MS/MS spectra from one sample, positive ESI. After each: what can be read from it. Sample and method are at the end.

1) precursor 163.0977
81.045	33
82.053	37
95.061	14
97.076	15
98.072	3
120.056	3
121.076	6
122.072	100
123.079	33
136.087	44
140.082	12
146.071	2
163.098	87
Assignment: Composition C8H11N4+; not identified further. Estimated probability 1.00. RT = 663 s.
Peaks:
- 163.098 precursor
- 136.087 C7H10N3+
- 123.079 C6H9N3+•
- 122.072 C6H8N3+
- 121.076 C7H9N2+
- 97.076 C5H9N2+
- 95.061 C5H7N2+
- 81.045 C4H5N2+

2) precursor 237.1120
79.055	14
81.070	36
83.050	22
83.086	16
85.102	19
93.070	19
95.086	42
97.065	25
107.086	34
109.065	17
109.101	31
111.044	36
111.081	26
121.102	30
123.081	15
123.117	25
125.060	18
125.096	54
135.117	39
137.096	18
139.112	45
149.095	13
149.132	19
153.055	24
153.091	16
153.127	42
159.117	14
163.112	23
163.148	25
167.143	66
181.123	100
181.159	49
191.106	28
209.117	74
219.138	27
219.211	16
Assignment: Composition C13H17O4+; not identified further. Estimated probability 0.98. RT = 642 s.
Peaks:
- 191.106 C12H15O2+
- 181.123 C11H17O2+
- 163.112 C11H15O+
- 159.117 C12H15+
- 153.127 C10H17O+
- 153.091 C9H13O2+
- 153.055 C8H9O3+
- 149.132 C11H17+
- 139.112 C9H15O+
- 137.096 C9H13O+
- 135.117 C10H15+
- 125.096 C8H13O+
- 125.060 C7H9O2+
- 123.117 C9H15+
- 123.081 C8H11O+
- 121.102 C9H13+
- 111.081 C7H11O+
- 111.044 C6H7O2+
- 109.101 C8H13+
- 109.065 C7H9O+
- 107.086 C8H11+
- 97.065 C6H9O+
- 95.086 C7H11+
- 93.070 C7H9+
- 85.102 C6H13+
- 83.086 C6H11+
- 83.050 C5H7O+
- 81.070 C6H9+
- 79.055 C6H7+

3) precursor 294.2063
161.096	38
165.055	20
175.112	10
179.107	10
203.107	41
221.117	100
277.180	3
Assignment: Composition C17H28NO3+; not identified further. Class: Benzene and substituted derivatives. Estimated probability 1.00. RT = 629 s.
Peaks:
- 221.117 C13H17O3+
- 179.107 C11H15O2+
- 175.112 C12H15O+
- 165.055 C9H9O3+
- 161.096 C11H13O+

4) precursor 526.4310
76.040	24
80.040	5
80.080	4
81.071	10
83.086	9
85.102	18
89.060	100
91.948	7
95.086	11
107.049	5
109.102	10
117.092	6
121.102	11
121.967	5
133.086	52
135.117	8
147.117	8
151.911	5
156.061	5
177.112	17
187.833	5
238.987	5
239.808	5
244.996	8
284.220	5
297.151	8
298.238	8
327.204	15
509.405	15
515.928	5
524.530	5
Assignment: Composition C27H60NO8+; not identified further. Estimated probability 0.98. RT = 666 s.
Peaks:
- 509.405 C27H57O8+
- 147.117 C11H15+
- 135.117 C10H15+
- 121.102 C9H13+
- 117.092 C6H13O2+
- 109.102 C8H13+
- 107.049 C7H7O+
- 95.086 C7H11+
- 85.102 C6H13+
- 83.086 C6H11+
- 81.071 C6H9+

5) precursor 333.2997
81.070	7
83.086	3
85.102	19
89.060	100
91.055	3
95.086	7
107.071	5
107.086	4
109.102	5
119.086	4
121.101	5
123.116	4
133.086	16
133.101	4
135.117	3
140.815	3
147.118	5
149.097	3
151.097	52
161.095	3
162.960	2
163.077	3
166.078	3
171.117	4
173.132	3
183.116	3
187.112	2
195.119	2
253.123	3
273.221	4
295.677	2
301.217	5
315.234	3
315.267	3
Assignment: C19H41O4+; most likely C19H40O4 as [M+H]+. No structure assigned. Class: Organooxygen compounds. Estimated probability 0.94. RT = 663 s.
Ranked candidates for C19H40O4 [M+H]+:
- 2-[2-(2-tridecoxyethoxy)ethoxy]ethanol, CCCCCCCCCCCCCOCCOCCOCCO, p=0.61
- 2-[2-[2-(11-methyldodecoxy)ethoxy]ethoxy]ethanol, CC(C)CCCCCCCCCCOCCOCCOCCO, p=0.04
- something else, p=0.35
Peaks:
- 151.097 C6H15O4+
- 147.118 C11H15+
- 133.101 C10H13+
- 121.101 C9H13+
- 109.102 C8H13+
- 107.086 C8H11+
- 107.071 C4H11O3+
- 95.086 C7H11+
- 85.102 C6H13+
- 81.070 C6H9+

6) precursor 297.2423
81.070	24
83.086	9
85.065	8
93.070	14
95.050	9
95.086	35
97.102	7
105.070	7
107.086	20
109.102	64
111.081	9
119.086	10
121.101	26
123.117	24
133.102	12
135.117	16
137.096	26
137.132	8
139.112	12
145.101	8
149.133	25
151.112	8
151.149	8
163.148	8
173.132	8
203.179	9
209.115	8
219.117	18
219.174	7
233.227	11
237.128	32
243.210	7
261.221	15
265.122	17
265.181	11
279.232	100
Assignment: Composition C18H33O3+; not identified further. Estimated probability 1.00. RT = 614 s.
Peaks:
- 279.232 C18H31O2+
- 233.227 C17H29+
- 203.179 C15H23+
- 163.148 C12H19+
- 151.149 C11H19+
- 151.112 C10H15O+
- 149.133 C11H17+
- 145.101 C11H13+
- 139.112 C9H15O+
- 137.132 C10H17+
- 137.096 C9H13O+
- 135.117 C10H15+
- 133.102 C10H13+
- 123.117 C9H15+
- 121.101 C9H13+
- 119.086 C9H11+
- 111.081 C7H11O+
- 109.102 C8H13+
- 107.086 C8H11+
- 105.070 C8H9+
- 97.102 C7H13+
- 95.086 C7H11+
- 95.050 C6H7O+
- 93.070 C7H9+
- 85.065 C5H9O+
- 83.086 C6H11+
- 81.070 C6H9+

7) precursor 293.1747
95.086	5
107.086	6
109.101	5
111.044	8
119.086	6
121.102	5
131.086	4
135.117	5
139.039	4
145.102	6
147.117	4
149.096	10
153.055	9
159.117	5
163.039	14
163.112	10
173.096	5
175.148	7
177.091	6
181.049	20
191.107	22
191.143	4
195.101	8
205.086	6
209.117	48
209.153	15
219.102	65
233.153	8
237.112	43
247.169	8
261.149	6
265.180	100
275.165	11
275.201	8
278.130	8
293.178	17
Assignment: Composition C17H25O4+; not identified further. Estimated probability 0.99. RT = 608 s.
Peaks:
- 293.178 precursor
- 275.165 C17H23O3+
- 265.180 C16H25O3+
- 261.149 C16H21O3+
- 247.169 C16H23O2+
- 237.112 C13H17O4+
- 219.102 C13H15O3+
- 209.117 C12H17O3+
- 205.086 C12H13O3+
- 195.101 C11H15O3+
- 191.107 C12H15O2+
- 181.049 C9H9O4+
- 177.091 C11H13O2+
- 175.148 C13H19+
- 173.096 C12H13O+
- 163.112 C11H15O+
- 163.039 C9H7O3+
- 159.117 C12H15+
- 153.055 C8H9O3+
- 149.096 C10H13O+
- 147.117 C11H15+
- 145.102 C11H13+
- 139.039 C7H7O3+
- 135.117 C10H15+
- 121.102 C9H13+
- 119.086 C9H11+
- 111.044 C6H7O2+
- 109.101 C8H13+
- 107.086 C8H11+
- 95.086 C7H11+

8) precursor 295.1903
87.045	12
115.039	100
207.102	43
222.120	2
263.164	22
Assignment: C17H27O4+; most likely C17H26O4 as [M+H]+. No structure assigned. Estimated probability 0.76. RT = 644 s.
Peaks:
- 263.164 C16H23O3+
- 207.102 C12H15O3+
- 115.039 C5H7O3+
- 87.045 C4H7O2+

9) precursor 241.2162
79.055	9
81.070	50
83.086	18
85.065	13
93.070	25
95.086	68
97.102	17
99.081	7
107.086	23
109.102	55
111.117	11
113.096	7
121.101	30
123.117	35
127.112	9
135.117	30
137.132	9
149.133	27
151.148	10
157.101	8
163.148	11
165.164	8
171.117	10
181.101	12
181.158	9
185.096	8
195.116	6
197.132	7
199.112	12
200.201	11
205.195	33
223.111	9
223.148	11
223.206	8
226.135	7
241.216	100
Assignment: Composition C15H29O2+; not identified further. Estimated probability 1.00. RT = 617 s.
Peaks:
- 241.216 precursor
- 223.206 C15H27O+
- 205.195 C15H25+
- 181.158 C12H21O+
- 165.164 C12H21+
- 163.148 C12H19+
- 151.148 C11H19+
- 137.132 C10H17+
- 127.112 C8H15O+
- 123.117 C9H15+
- 121.101 C9H13+
- 113.096 C7H13O+
- 111.117 C8H15+
- 109.102 C8H13+
- 107.086 C8H11+
- 99.081 C6H11O+
- 97.102 C7H13+
- 95.086 C7H11+
- 93.070 C7H9+
- 85.065 C5H9O+
- 83.086 C6H11+
- 81.070 C6H9+
- 79.055 C6H7+

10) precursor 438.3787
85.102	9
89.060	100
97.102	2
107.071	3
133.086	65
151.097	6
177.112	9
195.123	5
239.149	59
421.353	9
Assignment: C23H52NO6+; most likely C23H48O6 as [M+NH4]+. No structure assigned. Class: Organooxygen compounds. Estimated probability 0.98. RT = 661 s.
Ranked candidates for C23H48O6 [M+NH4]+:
- 2-[2-[2-[2-(2-tridecoxyethoxy)ethoxy]ethoxy]ethoxy]ethanol, CCCCCCCCCCCCCOCCOCCOCCOCCOCCO, p=0.30
- something else, p=0.70
Peaks:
- 421.353 C23H49O6+
- 239.149 C10H23O6+
- 195.123 C8H19O5+
- 151.097 C6H15O4+
- 85.102 C6H13+

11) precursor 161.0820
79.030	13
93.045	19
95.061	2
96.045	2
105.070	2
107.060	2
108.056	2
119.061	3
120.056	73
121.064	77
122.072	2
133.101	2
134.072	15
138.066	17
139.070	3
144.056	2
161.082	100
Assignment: Composition C8H9N4+; not identified further. Estimated probability 1.00. RT = 664 s.
Peaks:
- 161.082 precursor
- 134.072 C7H8N3+
- 121.064 C6H7N3+•
- 120.056 C6H6N3+
- 93.045 C5H5N2+
- 79.030 C4H3N2+

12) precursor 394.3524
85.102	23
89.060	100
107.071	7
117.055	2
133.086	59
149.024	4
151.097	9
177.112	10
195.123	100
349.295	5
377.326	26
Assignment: C21H48NO5+; most likely C21H44O5 as [M+NH4]+. No structure assigned. Class: Organooxygen compounds. Estimated probability 0.96. RT = 656 s.
Ranked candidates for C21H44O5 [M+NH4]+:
- 2-[2-[2-(2-tridecoxyethoxy)ethoxy]ethoxy]ethanol, CCCCCCCCCCCCCOCCOCCOCCOCCO, p=0.13
- 2-[2-[2-(2-tridecan-7-yloxyethoxy)ethoxy]ethoxy]ethanol, CCCCCCC(CCCCCC)OCCOCCOCCOCCO, p=0.06
- CCCCCCCCCCCC(C)OCCOCCOCCOCCO (in silico), p=0.04
- something else, p=0.77
Peaks:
- 377.326 C21H45O5+
- 349.295 C19H41O5+
- 195.123 C8H19O5+
- 151.097 C6H15O4+
- 107.071 C4H11O3+
- 85.102 C6H13+

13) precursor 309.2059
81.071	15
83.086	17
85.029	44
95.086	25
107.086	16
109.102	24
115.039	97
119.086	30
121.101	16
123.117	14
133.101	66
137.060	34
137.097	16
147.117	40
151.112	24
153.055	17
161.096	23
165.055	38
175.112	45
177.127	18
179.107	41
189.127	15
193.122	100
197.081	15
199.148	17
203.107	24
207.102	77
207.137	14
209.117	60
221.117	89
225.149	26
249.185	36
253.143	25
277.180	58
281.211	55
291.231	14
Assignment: Composition C18H29O4+; not identified further. Estimated probability 1.00. RT = 630 s.
Peaks:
- 281.211 C17H29O3+
- 277.180 C17H25O3+
- 253.143 C14H21O4+
- 249.185 C16H25O2+
- 225.149 C13H21O3+
- 221.117 C13H17O3+
- 209.117 C12H17O3+
- 207.102 C12H15O3+
- 199.148 C15H19+
- 197.081 C10H13O4+
- 193.122 C12H17O2+
- 179.107 C11H15O2+
- 177.127 C12H17O+
- 175.112 C12H15O+
- 165.055 C9H9O3+
- 161.096 C11H13O+
- 153.055 C8H9O3+
- 151.112 C10H15O+
- 147.117 C11H15+
- 137.097 C9H13O+
- 137.060 C8H9O2+
- 133.101 C10H13+
- 123.117 C9H15+
- 121.101 C9H13+
- 119.086 C9H11+
- 115.039 C5H7O3+
- 109.102 C8H13+
- 107.086 C8H11+
- 95.086 C7H11+
- 85.029 C4H5O2+
- 83.086 C6H11+
- 81.071 C6H9+

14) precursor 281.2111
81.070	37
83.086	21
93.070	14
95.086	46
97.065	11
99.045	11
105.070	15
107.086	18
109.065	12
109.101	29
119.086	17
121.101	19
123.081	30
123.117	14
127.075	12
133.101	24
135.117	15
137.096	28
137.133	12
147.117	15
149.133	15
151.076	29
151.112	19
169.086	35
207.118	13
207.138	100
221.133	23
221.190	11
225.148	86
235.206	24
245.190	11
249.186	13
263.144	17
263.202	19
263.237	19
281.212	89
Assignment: Composition C17H29O3+; not identified further. Estimated probability 0.98. RT = 630 s.
Ranked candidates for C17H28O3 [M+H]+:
- furan-2-ylmethyl dodecanoate, CCCCCCCCCCCC(=O)OCc1ccco1, p=0.06
- 3-[(E)-tridec-2-enyl]oxolane-2,5-dione, CCCCCCCCCCC=CCC1CC(=O)OC1=O, p=0.05
- 3-dodec-1-enyl-3-methyloxolane-2,5-dione, CCCCCCCCCCC=CC1(C)CC(=O)OC1=O, p=0.04
- something else, p=0.85
Peaks:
- 281.212 precursor
- 263.202 C17H27O2+
- 249.186 C16H25O2+
- 245.190 C17H25O+
- 235.206 C16H27O+
- 225.148 C13H21O3+
- 221.190 C15H25O+
- 207.138 C13H19O2+
- 169.086 C9H13O3+
- 151.112 C10H15O+
- 151.076 C9H11O2+
- 149.133 C11H17+
- 147.117 C11H15+
- 137.133 C10H17+
- 137.096 C9H13O+
- 135.117 C10H15+
- 133.101 C10H13+
- 127.075 C7H11O2+
- 123.117 C9H15+
- 123.081 C8H11O+
- 121.101 C9H13+
- 119.086 C9H11+
- 109.101 C8H13+
- 109.065 C7H9O+
- 107.086 C8H11+
- 105.070 C8H9+
- 99.045 C5H7O2+
- 97.065 C6H9O+
- 95.086 C7H11+
- 93.070 C7H9+
- 83.086 C6H11+
- 81.070 C6H9+

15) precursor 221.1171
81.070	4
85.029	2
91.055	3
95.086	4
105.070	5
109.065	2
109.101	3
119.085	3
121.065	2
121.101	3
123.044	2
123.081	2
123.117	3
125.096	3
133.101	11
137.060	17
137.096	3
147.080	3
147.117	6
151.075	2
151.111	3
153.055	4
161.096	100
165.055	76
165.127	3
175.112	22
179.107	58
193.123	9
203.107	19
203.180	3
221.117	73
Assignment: Composition C13H17O3+; not identified further. Estimated probability 1.00. May be an in-source fragment of scan 13. RT = 633 s.
Peaks:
- 221.117 precursor
- 203.107 C13H15O2+
- 193.123 C12H17O2+
- 179.107 C11H15O2+
- 175.112 C12H15O+
- 165.055 C9H9O3+
- 161.096 C11H13O+
- 147.117 C11H15+
- 137.060 C8H9O2+
- 133.101 C10H13+
- 105.070 C8H9+
- 95.086 C7H11+

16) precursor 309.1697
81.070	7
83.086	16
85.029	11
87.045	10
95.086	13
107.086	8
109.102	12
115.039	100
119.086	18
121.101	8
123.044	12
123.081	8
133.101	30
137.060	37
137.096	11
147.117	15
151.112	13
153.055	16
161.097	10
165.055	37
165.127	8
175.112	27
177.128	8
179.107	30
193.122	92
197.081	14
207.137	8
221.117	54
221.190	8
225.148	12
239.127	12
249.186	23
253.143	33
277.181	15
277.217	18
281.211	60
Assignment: Composition C17H25O5+; not identified further. Estimated probability 0.98. RT = 646 s.
Peaks:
- 253.143 C14H21O4+
- 221.190 C15H25O+
- 221.117 C13H17O3+
- 197.081 C10H13O4+
- 193.122 C12H17O2+
- 179.107 C11H15O2+
- 177.128 C12H17O+
- 175.112 C12H15O+
- 165.127 C11H17O+
- 165.055 C9H9O3+
- 161.097 C11H13O+
- 153.055 C8H9O3+
- 151.112 C10H15O+
- 147.117 C11H15+
- 137.096 C9H13O+
- 137.060 C8H9O2+
- 133.101 C10H13+
- 123.081 C8H11O+
- 123.044 C7H7O2+
- 121.101 C9H13+
- 119.086 C9H11+
- 115.039 C5H7O3+
- 109.102 C8H13+
- 107.086 C8H11+
- 95.086 C7H11+
- 87.045 C4H7O2+
- 85.029 C4H5O2+
- 83.086 C6H11+
- 81.070 C6H9+

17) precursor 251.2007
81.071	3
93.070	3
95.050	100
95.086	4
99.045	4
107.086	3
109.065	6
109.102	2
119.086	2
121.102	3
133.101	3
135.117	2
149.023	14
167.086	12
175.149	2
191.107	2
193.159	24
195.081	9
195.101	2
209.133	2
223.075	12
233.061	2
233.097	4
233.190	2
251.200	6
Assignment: Composition C16H27O2+; not identified further. Estimated probability 0.99. RT = 613 s.
Peaks:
- 251.200 precursor
- 193.159 C13H21O+
- 109.065 C7H9O+
- 99.045 C5H7O2+
- 95.050 C6H7O+

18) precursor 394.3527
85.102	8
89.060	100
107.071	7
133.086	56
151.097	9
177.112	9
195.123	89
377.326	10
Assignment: C21H48NO5+; most likely C21H44O5 as [M+NH4]+. No structure assigned. Class: Organooxygen compounds. Estimated probability 0.98. RT = 662 s.
Ranked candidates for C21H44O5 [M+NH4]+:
- 2-[2-[2-(2-tridecoxyethoxy)ethoxy]ethoxy]ethanol, CCCCCCCCCCCCCOCCOCCOCCOCCO, p=0.13
- 2-[2-[2-(2-tridecan-7-yloxyethoxy)ethoxy]ethoxy]ethanol, CCCCCCC(CCCCCC)OCCOCCOCCOCCO, p=0.06
- CCCCCCCCCCCC(C)OCCOCCOCCOCCO (in silico), p=0.04
- something else, p=0.77
Peaks:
- 377.326 C21H45O5+
- 195.123 C8H19O5+
- 151.097 C6H15O4+
- 107.071 C4H11O3+
- 85.102 C6H13+

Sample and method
Source given for the study: environmental samples
Mass spectrometer: Q Exactive
Preparation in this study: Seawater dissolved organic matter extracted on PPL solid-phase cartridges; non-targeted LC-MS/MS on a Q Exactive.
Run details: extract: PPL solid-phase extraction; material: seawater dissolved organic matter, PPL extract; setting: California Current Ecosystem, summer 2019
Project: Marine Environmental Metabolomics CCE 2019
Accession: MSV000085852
